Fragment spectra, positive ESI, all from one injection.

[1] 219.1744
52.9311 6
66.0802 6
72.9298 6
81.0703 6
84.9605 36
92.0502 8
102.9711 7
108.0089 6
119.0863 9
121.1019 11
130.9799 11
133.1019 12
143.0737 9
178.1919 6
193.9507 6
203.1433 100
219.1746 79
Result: Ion formula C15H23O+; adduct and structure open. Retention time: 608 s.
Fragment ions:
- m/z 81.0703 C6H9+
- m/z 119.0863 C9H11+
- m/z 121.1019 C9H13+
- m/z 133.1019 C10H13+
- m/z 203.1433 C14H19O+
- m/z 219.1746 C15H23O+ precursor
Chance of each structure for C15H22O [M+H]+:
- 2-[1-methyl-2,4-bis(prop-1-en-2-yl)cyclohexyl]ethenone, C=C(C)C1CCC(C)(C=C=O)C(C(=C)C)C1 (0.08)
- CC=CC1CC=C2C(CCC(C)C2C=O)C1 (0.04)
- none of these (0.88)

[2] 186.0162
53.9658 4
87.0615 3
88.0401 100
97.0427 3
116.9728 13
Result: C3H9NO6P+; most likely C3H8NO6P as [M+H]+. No structure assigned. Retention time: 105 s.
Fragment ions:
- m/z 88.0401 C3H6NO2+
Chance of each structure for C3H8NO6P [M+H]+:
- O-phosphoserine, NC(COP(=O)(O)O)C(=O)O (0.49)
- none of these (0.51)

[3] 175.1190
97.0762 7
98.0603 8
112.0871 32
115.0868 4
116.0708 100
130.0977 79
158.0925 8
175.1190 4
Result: Ion formula C6H15N4O2+; adduct and structure open. Class: Carboxylic acids and derivatives. Retention time: 39 s.
Fragment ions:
- m/z 97.0762 C5H9N2+
- m/z 98.0603 C5H8NO+
- m/z 112.0871 C5H10N3+
- m/z 115.0868 C5H11N2O+
- m/z 116.0708 C5H10NO2+
- m/z 130.0977 C5H12N3O+
- m/z 158.0925 C6H12N3O2+
- m/z 175.1190 C6H15N4O2+ precursor

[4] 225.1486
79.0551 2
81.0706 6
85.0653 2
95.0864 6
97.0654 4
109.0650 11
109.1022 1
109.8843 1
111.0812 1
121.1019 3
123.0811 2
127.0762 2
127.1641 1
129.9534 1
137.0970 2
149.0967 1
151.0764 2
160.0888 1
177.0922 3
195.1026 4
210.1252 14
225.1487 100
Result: C13H21O3+; most likely C13H20O3 as [M+H]+. No structure assigned. Class: Pyrans. Retention time: 567 s.
Fragment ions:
- m/z 79.0551 C6H7+
- m/z 81.0706 C6H9+
- m/z 85.0653 C5H9O+
- m/z 95.0864 C7H11+
- m/z 97.0654 C6H9O+
- m/z 109.0650 C7H9O+
- m/z 109.1022 C8H13+
- m/z 111.0812 C7H11O+
- m/z 121.1019 C9H13+
- m/z 123.0811 C8H11O+
- m/z 127.0762 C7H11O2+
- m/z 137.0970 C9H13O+
- m/z 149.0967 C10H13O+
- m/z 195.1026 C11H15O3+
- m/z 210.1252 C12H18O3+•
- m/z 225.1487 C13H21O3+ precursor

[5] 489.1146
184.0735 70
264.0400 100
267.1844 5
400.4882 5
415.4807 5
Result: Ion formula C14H27N4O11P2+; adduct and structure open. Class: Pyrimidine nucleotides. Retention time: 54 s.
Fragment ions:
- m/z 184.0735 C5H15NO4P+

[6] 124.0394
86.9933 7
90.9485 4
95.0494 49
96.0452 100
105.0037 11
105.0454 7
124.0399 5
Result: C6H6NO2+; most likely C6H5NO2 as [M+H]+. No structure assigned. Retention time: 104 s.
Fragment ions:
- m/z 96.0452 C5H6NO+
- m/z 124.0399 C6H6NO2+ precursor
Chance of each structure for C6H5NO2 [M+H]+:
- Isonicotinic acid, O=C(O)c1ccncc1 (0.30)
- Picolinic acid, O=C(O)c1ccccn1 (0.07)
- none of these (0.63)

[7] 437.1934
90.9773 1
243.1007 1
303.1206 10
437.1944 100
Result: Ion formula C24H30NaO6+; adduct and structure open. Retention time: 592 s.
Fragment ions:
- m/z 303.1206 C15H20NaO5+
- m/z 437.1944 C24H30NaO6+ precursor
Chance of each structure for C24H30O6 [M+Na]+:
- Dimethyldibenzylidene sorbitol, Cc1ccc(C2OC3COC(c4ccc(C)c(C)c4)OC3C(C(O)CO)O2)cc1C (0.10)
- CCc1ccc(C2OC3COC(c4ccc(CC)cc4)OC3C(C(O)CO)O2)cc1 (0.04)
- none of these (0.86)

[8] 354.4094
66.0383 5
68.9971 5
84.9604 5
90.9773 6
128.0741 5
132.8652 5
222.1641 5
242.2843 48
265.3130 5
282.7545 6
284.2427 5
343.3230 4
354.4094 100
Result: Ion formula C24H52N+; adduct and structure open. Class: Organonitrogen compounds. Retention time: 639 s.
Fragment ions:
- m/z 242.2843 C16H36N+
- m/z 354.4094 C24H52N+ precursor

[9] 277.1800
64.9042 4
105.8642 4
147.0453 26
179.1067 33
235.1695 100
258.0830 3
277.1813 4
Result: Ion formula C17H25O3+; adduct and structure open. Retention time: 602 s.
Fragment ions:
- m/z 179.1067 C11H15O2+
- m/z 235.1695 C15H23O2+
- m/z 277.1813 C17H25O3+ precursor

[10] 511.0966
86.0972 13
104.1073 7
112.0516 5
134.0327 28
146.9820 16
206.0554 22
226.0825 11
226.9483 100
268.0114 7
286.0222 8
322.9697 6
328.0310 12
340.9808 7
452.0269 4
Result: C14H26N4O11P2, seen as [M+Na]+. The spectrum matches Citicoline, C[N+](C)(C)CCOP(=O)([O-])OP(=O)(O)OCC1OC(n2ccc(N)nc2=O)C(O)C1O (MSI level 2). Belongs to Nucleosides, nucleotides, and analogues > Pyrimidine nucleotides. Retention time: 47 s.
Fragment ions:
- m/z 86.0972 C5H12N+
- m/z 104.1073 C5H14NO+ choline
- m/z 134.0327 C4H5N3NaO+
- m/z 146.9820 C2H5NaO4P+
- m/z 226.0825 C9H12N3O4+ (piece *CC1OC(n2ccc(N)nc2=O)C(O)C1O)
- m/z 322.9697 C7H10NaO9P2+
- m/z 340.9808 C7H12NaO10P2+

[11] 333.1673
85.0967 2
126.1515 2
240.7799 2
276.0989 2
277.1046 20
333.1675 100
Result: Ion formula C17H26NaO5+; adduct and structure open. Retention time: 575 s.
Fragment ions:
- m/z 277.1046 C13H18NaO5+
- m/z 333.1675 C17H26NaO5+ precursor

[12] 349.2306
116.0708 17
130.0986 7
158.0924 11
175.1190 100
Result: Ion formula C12H29N8O4+; adduct and structure open. Class: Carboxylic acids and derivatives. Retention time: 37 s.
Fragment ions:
- m/z 116.0708 C5H10NO2+
- m/z 158.0924 C6H12N3O2+
- m/z 175.1190 C6H15N4O2+

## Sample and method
Acquired on: Thermo Fusion
Run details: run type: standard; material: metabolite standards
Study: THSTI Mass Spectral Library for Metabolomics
